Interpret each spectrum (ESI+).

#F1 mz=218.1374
strong (>30%): 155.1056 [C9H15O2+ (loss of CH5NO2)]
medium (5-30%): 95.0849 [C7H11+ (loss of C3H9NO4)] 97.0642 [C6H9O+ (loss of C4H11NO3)] 113.0953 [C7H13O+ (loss of C3H7NO3)] 201.1107 [C10H17O4+ (loss of NH3)]
weak (<5%): 115.0746 [C6H11O2+ (loss of C4H9NO2)] 143.0694 [C7H11O3+ (loss of C3H9NO)]
Call: Ion formula C10H20NO4+; adduct and structure open. Estimated probability 1.00. tR 250 s.

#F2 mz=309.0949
strong (>30%): 193.0483 [C10H9O4+ (loss of C5H8O3)] 235.0587 [C12H11O5+ (loss of C3H6O2)] 277.0690 [C14H13O6+ (loss of CH4O)]
medium (5-30%): 151.0380 [C8H7O3+ (loss of C7H10O4)] 207.0639 [C11H11O4+ (loss of C4H6O3)] 309.0942 [C15H17O7+ precursor]
weak (<5%): 165.0536 236.1134 249.0739 291.1241
Call: Likely formula C15H16O7 ([M+H]+, ion C15H17O7+). Estimated probability 0.96. tR 250 s.

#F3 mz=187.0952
strong (>30%): 113.0590 [C6H9O2+ (loss of C3H6O2)]
medium (5-30%): 81.0695 [C6H9+ (loss of C3H6O4)] 85.0643 [C5H9O+ (loss of C4H6O3)] 88.0752 95.0849 [C7H11+ (loss of C2H4O4)] 99.0798 [C6H11O+ (loss of C3H4O3)] 109.0641 [C7H9O+ (loss of C2H6O3)] 115.0382 [C5H7O3+ (loss of C4H8O)] 123.0796 [C8H11O+ (loss of CH2O2 + H2O)] 123.9445 127.0745 [C7H11O2+ (loss of C2H4O2)] 129.0902 [C7H13O2+ (loss of C2H2O2)] 137.0588 [C8H9O2+ (loss of CH6O2)] 141.0901 [C8H13O2+ (loss of CH2O2)] 155.0694 [C8H11O3+ (loss of CH4O)] 163.9391 168.9943 169.0854 [C9H13O3+ (loss of H2O)] 181.9495
weak (<5%): 87.0436 93.0694 95.0486 99.0434 [C5H7O2+ (loss of C4H8O2)] 109.1005 [C8H13+ (loss of CH2O4)] 128.9497 146.0594 146.9605 154.9787
Call: Likely formula C9H14O4 ([M+H]+, ion C9H15O4+). Estimated probability 0.92. tR 249 s.
Possible structures for C9H14O4 [M+H]+ (probability): methyl 3,6-dioxooctanoate, CCC(=O)CCC(=O)CC(=O)OC, p=0.06 | methyl 3,7-dioxooctanoate, COC(=O)CC(=O)CCCC(C)=O, p=0.06 | none of these, p=0.88

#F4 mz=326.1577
strong (>30%): 162.0904 [C10H12NO+ (loss of C6H12O5)] 294.1315 [C15H20NO5+ (loss of CH4O)] 308.1472 [C16H22NO5+ (loss of H2O)] 326.1577 [C16H24NO6+ precursor]
medium (5-30%): 95.0849 [C7H11+] 111.0434 [C6H7O2+] 119.0848 [C9H11+] 133.1006 [C10H13+ (loss of C6H11NO6)] 161.0951 [C11H13O+ (loss of C5H11NO5)] 175.1108 [C12H15O+ (loss of C4H9NO5)] 193.1214 [C12H17O2+ (loss of C4H7NO4)] 202.1208 [C13H16NO+ (loss of C3H8O5)] 203.1055 [C13H15O2+ (loss of C3H9NO4)] 230.1157 [C14H16NO2+ (loss of C2H8O4)] 234.1112 [C13H16NO3+ (loss of C3H8O3)] 248.1267 [C14H18NO3+ (loss of C2H6O3)] 266.1366 [C14H20NO4+ (loss of C2H4O2)] 276.1216 [C15H18NO4+ (loss of CH6O2)] 280.1523 [C15H22NO4+ (loss of CH2O2)] 308.1122
weak (<5%): 85.0644 [C5H9O+] 88.0388 [C3H6NO2+] 97.0278 [C5H5O2+] 152.0697 [C8H10NO2+ (loss of C8H14O4)] 165.0897 [C10H13O2+ (loss of C6H11NO4)] 220.1317 [C13H18NO2+ (loss of C3H6O4)] 262.1069 280.1185
Call: Likely formula C16H23NO6 ([M+H]+, ion C16H24NO6+). Estimated probability 0.91. tR 248 s.

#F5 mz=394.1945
strong (>30%): 120.0800 [C8H10N+] 169.0961 [C8H13N2O2+] 180.1007 [C10H14NO2+] 187.1066 [C8H15N2O3+] 197.0909 [C9H13N2O3+ (loss of C10H15NO3)] 201.1219 [C9H17N2O3+ (loss of C10H11NO3)]
medium (5-30%): 84.0438 [C4H6NO+] 86.0960 [C5H12N+] 98.0594 [C5H8NO+] 116.0699 [C5H10NO2+] 141.1016 [C7H13N2O+] 142.0858 [C7H12NO2+] 155.0804 [C7H11N2O2+] 156.1008 [C8H14NO2+] 166.0854 [C9H12NO2+] 183.0753 [C8H11N2O3+] 215.1020 [C9H15N2O4+ (loss of C10H13NO2)] 217.0963 [C12H13N2O2+ (loss of C7H15NO4)] 229.1178 235.1064 [C12H15N2O3+ (loss of C7H13NO3)] 247.1274 [C10H19N2O5+ (loss of C9H9NO)] 263.0997 376.1378 376.1797
weak (<5%): 88.0389 [C3H6NO2+] 183.1132 330.1339 348.1435
Call: Likely formula C19H27N3O6 ([M+H]+, ion C19H28N3O6+). Estimated probability 0.98. tR 248 s.

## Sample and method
Source given for the study: environmental samples
Acquired on: Q Exactive
Preparation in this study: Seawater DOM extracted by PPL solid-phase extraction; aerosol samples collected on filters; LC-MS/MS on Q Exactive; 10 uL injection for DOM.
This injection: material: seawater dissolved organic matter; extract: PPL solid-phase extraction; bloom: 3; setting: BEAST 2018 mesocosm experiment
Title: Non-targted MS/MS of Seaspray Aerosols amd DOM from BEAST 2018 experiment
